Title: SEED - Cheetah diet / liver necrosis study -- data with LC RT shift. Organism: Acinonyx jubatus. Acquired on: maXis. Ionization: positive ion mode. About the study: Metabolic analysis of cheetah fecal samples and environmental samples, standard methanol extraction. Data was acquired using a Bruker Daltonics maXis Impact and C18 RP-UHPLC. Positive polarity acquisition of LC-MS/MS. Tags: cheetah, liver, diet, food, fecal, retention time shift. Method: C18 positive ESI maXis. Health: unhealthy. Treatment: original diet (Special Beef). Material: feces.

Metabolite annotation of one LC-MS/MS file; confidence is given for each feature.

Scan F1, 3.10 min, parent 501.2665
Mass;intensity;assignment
72.0803;82;C4H10N+
86.0599;125;C4H8NO+
129.1018;717;C6H13N2O+
157.0969;525;C7H13N2O2+
189.0868;1000;
190.0901;98;
214.1187;720;
215.1244;96;
267.1815;82;
285.1909;278;
Interpretation: Ion C21H37N6O8+, likely [M+H]+ of C21H36N6O8; structure open. Likely class: Carboxylic acids and derivatives. Estimated probability 0.90.
Chance of each structure for C21H36N6O8 [M+H]+: 0.14 CC(C)C(NC(=O)CN)C(=O)NCC(=O)NC(C(=O)N1CC(O)CC1C(=O)NCC(=O)O)C(C)C (in silico) | 0.86 none of these

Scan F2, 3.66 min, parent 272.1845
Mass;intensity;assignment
83.0476;60;C5H7O+ loss of C9H19NO3
85.0284;1000;C4H5O2+ loss of C10H21NO2
91.0523;49;C7H7+ loss of C7H19NO4
107.0456;53;
120.0796;93;C8H10N+ loss of C6H16O4
121.0658;113;C8H9O+ loss of C6H17NO3
144.1015;49;C7H14NO2+ loss of C7H12O2
213.1106;158;C11H17O4+ loss of C3H9N
272.1852;139;precursor
Interpretation: Lipid: CAR 7:1 (C14H25NO4, [M+H]+).

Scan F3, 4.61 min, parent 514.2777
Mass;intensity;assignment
126.0212;244;C2H8NO3S+
209.1292;138;C16H17+
227.1428;305;
253.1549;156;C18H21O+
317.2238;345;C24H29+ loss of C2H15NO7S
335.2326;1000;C24H31O+ loss of C2H13NO6S
336.2375;196;
353.2439;342;C24H33O2+ loss of C2H11NO5S
460.2466;393;C26H38NO4S+ loss of 3 H2O
478.2570;310;C26H40NO5S+ loss of 2 H2O
Interpretation: The ion is C26H44NO7S+. Likely class: Steroids and steroid derivatives. Estimated probability 1.00.

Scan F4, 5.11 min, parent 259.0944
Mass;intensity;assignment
103.0540;82;C8H7+ loss of C7H8O4
119.0471;112;C8H7O+ loss of C7H8O3
121.0640;1000;C8H9O+ (piece *C(C)c1ccc(O)cc1)
122.0647;73;
137.0602;217;C8H9O2+ loss of C7H6O2
140.9569;59;
149.0575;182;C9H9O2+ (piece *C(=O)C(C)c1ccc(O)cc1)
165.0480;70;
176.9800;91;
195.0754;59;
Interpretation: [M+H]+ of C15H14O4: O-Desmethylangolensin, CC(C(=O)c1ccc(O)cc1O)c1ccc(O)cc1. Likely class: Stilbenes. Estimated probability 0.91.
Chance of each structure for C15H14O4 [M+H]+: 0.91 O-Desmethylangolensin, CC(C(=O)c1ccc(O)cc1O)c1ccc(O)cc1 | 0.09 none of these

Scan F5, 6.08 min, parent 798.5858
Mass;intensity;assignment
309.2572;101;C23H33+
355.2622;248;C24H35O2+
356.2667;54;
373.2728;364;C24H37O3+
374.2758;55;
391.2817;258;C24H39O4+
392.2876;95;
411.2505;130;C26H35O4+
413.2659;1000;C26H37O4+
414.2691;103;
Interpretation: The ion is C48H80NO8+. Another ion of the same compound would help confirm this. Estimated probability 0.90.

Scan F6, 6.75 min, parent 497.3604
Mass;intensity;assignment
95.0844;82;C7H11+
109.0998;94;C8H13+
133.0995;64;C10H13+
135.1172;93;C10H15+
161.1317;88;C12H17+
184.0723;132;
189.1643;89;C14H21+
421.3460;67;C30H45O+ loss of C2H4O3
439.3554;97;C30H47O2+ loss of C2H2O2
497.3604;1000;precursor
Interpretation: C32H49O4+ fits the precursor and fragments; [M+H]+ of C32H48O4. Structure not assigned.
